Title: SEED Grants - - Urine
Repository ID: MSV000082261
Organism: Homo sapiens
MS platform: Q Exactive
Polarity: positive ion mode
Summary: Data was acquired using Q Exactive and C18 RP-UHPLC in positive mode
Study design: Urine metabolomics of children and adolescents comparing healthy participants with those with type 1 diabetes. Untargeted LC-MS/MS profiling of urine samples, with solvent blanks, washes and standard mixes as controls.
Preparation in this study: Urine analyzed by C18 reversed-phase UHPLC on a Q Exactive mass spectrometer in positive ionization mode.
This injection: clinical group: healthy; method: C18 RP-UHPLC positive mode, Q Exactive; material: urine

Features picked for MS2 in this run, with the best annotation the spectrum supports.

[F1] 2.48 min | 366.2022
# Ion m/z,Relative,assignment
60.045,5,C2H6NO+
69.070,4,C5H9+
86.096,100,C5H12N+
120.081,18,C8H10N+
166.086,35,C9H12NO2+
173.129,25,C8H17N2O2+ (C10H11NO3 lost)
201.123,32,C9H17N2O3+ (C9H11NO2 lost)
207.113,7,C11H15N2O2+ (C7H13NO3 lost)
253.118,33,C12H17N2O4+ (C6H11NO lost)
Assignment: C18H28N3O5+; most likely C18H27N3O5 as [M+H]+. No structure assigned. Likely class: Polypeptides. (p = 0.98).
Candidates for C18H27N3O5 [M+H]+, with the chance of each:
- Ile-Ser-Phe, CCC(C)C(N)C(=O)NC(CO)C(=O)NC(Cc1ccccc1)C(=O)O: 50%
- Leu-Ser-Phe, CC(C)CC(N)C(=O)NC(CO)C(=O)NC(Cc1ccccc1)C(=O)O: 12%
- not listed: 38%

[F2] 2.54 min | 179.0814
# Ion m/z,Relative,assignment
95.049,2,
105.033,50,C7H5O+ (C2H6N2O lost)
132.969,2,
133.076,44,C8H9N2+ (CH2O2 lost)
134.084,11,C8H10N2+•
135.092,2,C8H11N2+ (CO2 lost)
150.980,2,
161.071,23,C9H9N2O+ (H2O lost)
179.081,100,C9H11N2O2+ (precursor)
Assignment: Ion formula C9H11N2O2+; adduct and structure open. (p = 1.00)

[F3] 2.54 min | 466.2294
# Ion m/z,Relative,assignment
60.045,24,C2H6NO+
72.081,28,C4H10N+
114.066,21,C4H8N3O+
115.050,8,C4H7N2O2+
120.081,4,C8H10N+
157.061,13,C6H9N2O3+
166.086,8,C9H12NO2+
167.045,5,C7H7N2O3+
174.087,8,C6H12N3O3+
184.071,3,
185.056,15,C7H9N2O4+
202.082,100,C7H12N3O4+
203.085,3,
256.129,9,C11H18N3O4+
265.154,11,C14H21N2O3+
273.155,4,C11H21N4O4+ (C10H11NO3 lost)
301.150,13,C12H21N4O5+ (C9H11NO2 lost)
Assignment: C21H32N5O7+; most likely C21H31N5O7 as [M+H]+. No structure assigned. Likely class: Polypeptides. (p = 1.00).
Candidates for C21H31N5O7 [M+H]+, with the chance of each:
- CC(C)C(NC(=O)C(CC(N)=O)NC(=O)C(N)CO)C(=O)NC(Cc1ccccc1)C(=O)O (in silico): 22%
- not listed: 78%

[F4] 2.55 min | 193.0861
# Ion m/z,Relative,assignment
55.018,8,C3H3O+ (C8H10O2 lost)
55.055,7,C4H7+ (C7H6O3 lost)
61.040,5,
83.086,15,
105.070,14,C8H9+ (C3H4O3 lost)
111.080,37,C7H11O+ (C4H2O2 lost)
119.085,7,C9H11+ (C2H2O3 lost)
129.091,9,
130.065,49,
133.065,100,C9H9O+ (C2H4O2 lost)
133.101,32,
135.044,9,C8H7O2+ (C3H6O lost)
146.060,5,
147.117,12,
161.060,37,C10H9O2+ (CH4O lost)
175.111,6,
176.070,19,
193.085,10,C11H13O3+ (precursor)
Assignment: Ion formula C11H13O3+; adduct and structure open. (p = 1.00)

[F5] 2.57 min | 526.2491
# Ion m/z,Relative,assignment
69.034,11,C4H5O+
70.065,9,
85.028,100,C4H5O2+
91.039,8,C3H7O3+
93.070,71,C7H9+
95.086,12,C7H11+
97.028,28,C5H5O2+
107.085,94,C8H11+
127.039,48,C6H7O3+
135.117,96,C10H15+
141.018,83,C6H5O4+
145.049,92,C6H9O4+
153.128,23,C10H17O+
159.029,12,C6H7O5+
163.060,52,C6H11O5+
283.115,20,
332.160,9,
447.348,9,
Assignment: C22H40NO13+; most likely C22H36O13 as [M+NH4]+. No structure assigned. (p = 0.96)

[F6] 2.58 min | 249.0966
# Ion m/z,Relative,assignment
68.997,3,
105.018,9,C3H5O4+ (C7H12O3 lost)
111.008,8,C5H3O3+ (C5H14O4 lost)
129.018,13,C5H5O4+ (C5H12O3 lost)
133.049,23,C5H9O4+ (C5H8O3 lost)
139.002,55,
157.013,50,
157.049,100,C7H9O4+ (C3H8O3 lost)
158.053,3,
185.044,34,C8H9O5+ (C2H8O2 lost)
190.086,4,
Assignment: C10H17O7+; most likely C10H16O7 as [M+H]+. No structure assigned. (p = 1.00).
Candidates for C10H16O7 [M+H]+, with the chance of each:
- 5-ethoxy-3-ethoxycarbonyl-3-hydroxy-5-oxopentanoic acid, CCOC(=O)CC(O)(CC(=O)O)C(=O)OCC: 30%
- CCOC(=O)CC(O)(CC(=O)OCC)C(=O)O: 29%
- 2-ethoxy-2-(2-ethoxy-2-oxoethyl)butanedioic acid, CCOC(=O)CC(CC(=O)O)(OCC)C(=O)O: 5%
- not listed: 36%

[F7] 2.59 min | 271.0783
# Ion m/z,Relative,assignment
61.040,4,
81.070,6,C6H9+ (C4H7NaO7 lost)
83.086,4,C6H11+ (C4H5NaO7 lost)
85.028,40,C4H5O2+ (C6H11NaO5 lost)
95.085,5,C7H11+ (C3H5NaO7 lost)
107.049,13,C7H7O+ (C3H9NaO6 lost)
109.064,5,C7H9O+ (C3H7NaO6 lost)
121.101,4,
130.050,6,
179.031,5,C7H8NaO4+ (C3H8O3 lost)
197.042,5,C7H10NaO5+ (C3H6O2 lost)
211.110,5,
213.112,8,
225.038,5,
225.073,15,C9H14NaO5+ (CH2O2 lost)
235.132,4,
235.170,5,
271.078,100,C10H16NaO7+ (precursor)
Assignment: C10H16NaO7+; most likely C10H16O7 as [M+Na]+. No structure assigned. (p = 0.96).
Candidates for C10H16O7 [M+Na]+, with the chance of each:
- CCOC(=O)CC(O)(CC(=O)OCC)C(=O)O: 26%
- 5-ethoxy-3-ethoxycarbonyl-3-hydroxy-5-oxopentanoic acid, CCOC(=O)CC(O)(CC(=O)O)C(=O)OCC: 12%
- not listed: 62%

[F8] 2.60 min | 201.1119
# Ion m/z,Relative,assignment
79.054,13,C6H7+ (C4H10O4 lost)
81.070,14,C6H9+ (C4H8O4 lost)
83.049,10,C5H7O+ (C5H10O3 lost)
95.049,10,C6H7O+ (C4H10O3 lost)
95.085,67,C7H11+ (C3H6O4 lost)
97.065,10,C6H9O+ (C4H8O3 lost)
105.070,28,C8H9+ (C2H8O4 lost)
107.049,48,C7H7O+ (C3H10O3 lost)
119.085,60,C9H11+ (CH6O4 lost)
123.080,99,C8H11O+ (C2H6O3 lost)
125.060,30,C7H9O2+ (C3H8O2 lost)
132.969,23,
137.096,18,C9H13O+ (CH2O2 + H2O lost)
141.091,13,C8H13O2+ (C2H4O2 lost)
147.080,47,C10H11O+ (3 H2O lost)
150.980,13,
165.091,100,C10H13O2+ (2 H2O lost)
182.117,11,
Assignment: Ion formula C10H17O4+; adduct and structure open. (p = 0.99)

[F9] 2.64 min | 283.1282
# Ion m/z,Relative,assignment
61.040,30,
72.081,9,C4H10N+
84.044,23,C4H6NO+ (C9H13NO4 lost)
84.081,15,C5H10N+ (C8H9NO5 lost)
109.065,100,C7H9O+ (C6H10N2O4 lost)
116.071,7,C5H10NO2+ (C8H9NO3 lost)
129.066,14,C5H9N2O2+ (C8H10O3 lost)
130.050,65,C5H8NO3+ (C8H11NO2 lost)
137.060,92,C8H9O2+ (C5H10N2O3 lost)
138.055,14,C7H8NO2+ (C6H11NO3 lost)
154.086,24,C8H12NO2+ (C5H7NO3 lost)
165.055,7,C9H9O3+ (C4H10N2O2 lost)
166.050,24,C8H8NO3+ (C5H11NO2 lost)
178.086,12,C10H12NO2+ (C3H7NO3 lost)
194.117,18,C11H16NO2+ (C2H3NO3 lost)
219.102,8,
223.096,8,C12H15O4+ (CH4N2O lost)
237.124,8,C12H17N2O3+ (CH2O2 lost)
Assignment: C13H19N2O5+; most likely C13H18N2O5 as [M+H]+. No structure assigned. Likely class: Carboxylic acids and derivatives. (p = 0.85)

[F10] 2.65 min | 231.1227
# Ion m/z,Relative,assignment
55.055,20,C4H7+ (C7H12O5 lost)
57.034,11,C3H5O+ (C8H14O4 lost)
69.070,15,C5H9+ (C6H10O5 lost)
83.086,100,C6H11+ (C5H8O5 lost)
86.096,9,
93.070,14,C7H9+ (C4H10O5 lost)
95.086,7,C7H11+ (C4H8O5 lost)
107.085,10,C8H11+ (C3H8O5 lost)
111.080,46,C7H11O+ (C4H8O4 lost)
129.091,11,C7H13O2+ (C4H6O3 lost)
139.075,12,C8H11O2+ (C3H8O3 lost)
157.086,26,C8H13O3+ (C3H6O2 lost)
175.096,71,C8H15O4+ (C3H4O lost)
189.103,10,
212.164,8,
213.112,36,C11H17O4+ (H2O lost)
214.123,7,
231.123,35,C11H19O5+ (precursor)
Assignment: C11H19O5+; most likely C11H18O5 as [M+H]+. No structure assigned. (p = 0.86).
Candidates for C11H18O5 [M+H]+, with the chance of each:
- 8-(oxiran-2-ylmethoxy)-8-oxooctanoic acid, O=C(O)CCCCCCC(=O)OCC1CO1: 28%
- not listed: 72%

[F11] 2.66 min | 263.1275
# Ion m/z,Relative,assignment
79.054,29,C6H7+ (C9H12O4 lost)
81.070,30,C6H9+ (C9H10O4 lost)
86.096,21,
93.070,23,C7H9+ (C8H10O4 lost)
107.085,97,C8H11+ (C7H8O4 lost)
109.101,31,C8H13+ (C7H6O4 lost)
121.101,98,C9H13+ (C6H6O4 lost)
125.096,68,C8H13O+ (C7H6O3 lost)
133.101,34,C10H13+ (C5H6O4 lost)
149.096,26,C10H13O+ (C5H6O3 lost)
151.112,31,C10H15O+ (C5H4O3 lost)
163.112,26,C11H15O+ (C4H4O3 lost)
167.107,74,C10H15O2+ (C5H4O2 lost)
185.117,100,
203.127,30,
245.117,52,C15H17O3+ (H2O lost)
247.136,24,
263.126,38,C15H19O4+ (precursor)
Assignment: Formula only (level 4): ion C15H19O4+; adduct uncertain.

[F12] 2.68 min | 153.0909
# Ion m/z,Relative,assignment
55.018,15,C3H3O+ (C6H10O lost)
55.055,6,C4H7+ (C5H6O2 lost)
67.055,5,C5H7+ (C4H6O2 lost)
69.070,10,C5H9+ (C4H4O2 lost)
79.054,15,C6H7+ (C3H6O2 lost)
81.070,16,C6H9+ (C3H4O2 lost)
85.028,28,C4H5O2+ (C5H8 lost)
91.054,19,C7H7+ (C2H6O2 lost)
93.070,100,C7H9+ (C2H4O2 lost)
95.086,6,C7H11+ (C2H2O2 lost)
97.101,9,C7H13+ (C2O2 lost)
107.085,26,C8H11+ (CH2O2 lost)
110.060,5,
117.070,5,C9H9+ (2 H2O lost)
125.096,73,C8H13O+ (CO lost)
135.080,21,C9H11O+ (H2O lost)
135.117,5,
153.091,8,C9H13O2+ (precursor)
Assignment: Ion formula C9H13O2+; adduct and structure open. (p = 1.00)

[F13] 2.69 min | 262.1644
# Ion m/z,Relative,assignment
61.040,33,
67.055,29,C5H7+ (C7H17NO5 lost)
81.070,68,C6H9+ (C6H15NO5 lost)
93.070,34,C7H9+ (C5H15NO5 lost)
95.085,70,C7H11+ (C5H13NO5 lost)
99.080,30,C6H11O+ (C6H13NO4 lost)
107.085,36,C8H11+ (C4H13NO5 lost)
119.085,36,C9H11+ (C3H13NO5 lost)
121.101,46,C9H13+ (C3H11NO5 lost)
122.027,68,
123.080,59,C8H11O+ (C4H13NO4 lost)
135.116,32,C10H15+ (C2H9NO5 lost)
141.090,34,C8H13O2+ (C4H11NO3 lost)
145.101,28,C11H13+ (CH11NO5 lost)
163.111,30,C11H15O+ (CH9NO4 lost)
164.038,43,
191.107,100,C12H15O2+ (H9NO3 lost)
209.117,49,C12H17O3+ (2 H2O + NH3 lost)
Assignment: Ion formula C12H24NO5+; adduct and structure open. (p = 1.00)

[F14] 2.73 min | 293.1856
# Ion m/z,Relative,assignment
85.028,10,C4H5O2+
93.070,2,
95.086,4,C7H11+ (C9H14N2O3 lost)
105.034,5,C7H5O+ (C9H20N2O2 lost)
107.085,3,C8H11+ (C8H14N2O3 lost)
109.101,4,C8H13+ (C8H12N2O3 lost)
114.066,2,
122.027,3,
137.096,3,
147.044,6,C9H7O2+ (C7H18N2O lost)
155.107,3,
188.107,4,C12H14NO+ (C4H11NO2 lost)
190.159,53,C13H20N+ (C3H5NO3 lost)
191.162,3,
218.154,70,C14H20NO+ (C2H5NO2 lost)
219.157,5,
236.165,8,C14H22NO2+ (C2H3NO lost)
293.185,100,C16H25N2O3+ (precursor)
Assignment: C16H25N2O3+; most likely C16H24N2O3 as [M+H]+. No structure assigned. (p = 0.87)

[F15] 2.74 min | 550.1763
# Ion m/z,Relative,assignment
121.065,6,C8H9O+
140.047,4,
141.018,11,C6H5O4+
149.060,12,C9H9O2+
153.054,6,C8H9O3+
181.086,100,C10H13O3+
182.089,6,
Assignment: Precursor ion composition C22H32NO15+; no structure assigned.

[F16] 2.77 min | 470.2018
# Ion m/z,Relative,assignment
84.081,27,C5H10N+
85.029,8,C4H5O2+
86.096,16,C5H12N+
102.091,72,C5H12NO+
112.076,4,C6H10NO+
113.023,3,
141.018,9,C6H5O4+
149.060,7,C9H9O2+
193.086,7,C11H13O3+
276.159,39,C16H22NO3+ (C6H10O7 lost)
294.169,100,C16H24NO4+ (C6H8O6 lost)
295.148,3,
295.173,5,
452.191,10,C22H30NO9+ (H2O lost)
470.201,5,C22H32NO10+ (precursor)
Assignment: Best ion formula, uncertain: C22H32NO10+. (p = 0.66)

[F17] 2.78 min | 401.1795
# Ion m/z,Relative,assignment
85.028,13,C4H5O2+
107.085,19,C8H11+
109.065,13,C7H9O+
114.066,29,
121.101,13,C9H13+
133.101,22,C10H13+
134.096,20,
137.096,27,C9H13O+
141.018,18,C6H5O4+
143.094,15,
147.117,16,C11H15+
149.096,98,C10H13O+
161.132,15,C12H17+
163.112,15,C11H15O+
171.116,13,C13H15+
189.128,44,C13H17O+
207.138,100,C13H19O2+ (C6H10O7 lost)
225.148,49,C13H21O3+ (C6H8O6 lost)
Assignment: C19H29O9+; most likely C19H28O9 as [M+H]+. No structure assigned. (p = 0.94)

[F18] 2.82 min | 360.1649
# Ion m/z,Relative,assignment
57.034,7,C3H5O+
70.065,8,
85.028,16,C4H5O2+
86.097,14,
113.023,7,C5H5O3+
119.085,5,C9H11+
121.101,7,C9H13+
131.034,5,C5H7O4+
131.085,21,C10H11+
141.018,60,C6H5O4+
146.096,7,
149.096,100,C10H13O+
150.099,5,
159.029,13,C6H7O5+
183.098,5,
183.113,5,
201.123,18,
213.124,4,
Assignment: C16H26NO8+; most likely C16H22O8 as [M+NH4]+. No structure assigned. Likely class: Organooxygen compounds. (p = 0.96)

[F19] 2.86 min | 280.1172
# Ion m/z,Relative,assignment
87.044,31,C4H7O2+ (C10H11NO3 lost)
103.054,4,C8H7+ (C6H11NO5 lost)
115.039,20,C5H7O3+ (C9H11NO2 lost)
120.081,100,C8H10N+ (C6H8O5 lost)
121.084,4,
131.049,8,C9H7O+ (C5H11NO4 lost)
149.060,4,
166.086,36,C9H12NO2+ (C5H6O3 lost)
171.080,3,
188.107,11,C12H14NO+ (C2H4O4 lost)
216.102,81,C13H14NO2+ (CH2O2 + H2O lost)
217.105,5,
234.113,5,C13H16NO3+ (CH2O2 lost)
244.096,12,C14H14NO3+ (2 H2O lost)
245.138,3,
262.107,7,C14H16NO4+ (H2O lost)
Assignment: C14H18NO5+; most likely C14H17NO5 as [M+H]+. No structure assigned. Likely class: Carboxylic acids and derivatives. (p = 0.98).
Candidates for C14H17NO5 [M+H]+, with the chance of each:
- 5-[[(1S)-1-carboxy-2-phenylethyl]amino]-5-oxopentanoic acid, O=C(O)CCCC(=O)NC(Cc1ccccc1)C(=O)O: 14%
- CC(CC(=O)NC(Cc1ccccc1)C(=O)O)C(=O)O (in silico): 4%
- CC(CC(=O)O)C(=O)NC(Cc1ccccc1)C(=O)O (in silico): 4%
- not listed: 78%

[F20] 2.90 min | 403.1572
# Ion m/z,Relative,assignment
149.096,27,C10H13O+
191.143,4,
209.153,4,C13H21O2+ (C3H7NaO8 lost)
227.125,100,C10H20NaO4+ (C6H8O6 lost)
228.129,5,
403.157,11,C16H28NaO10+ (precursor)
Assignment: Ion formula C16H28NaO10+; adduct and structure open. (p = 0.95)
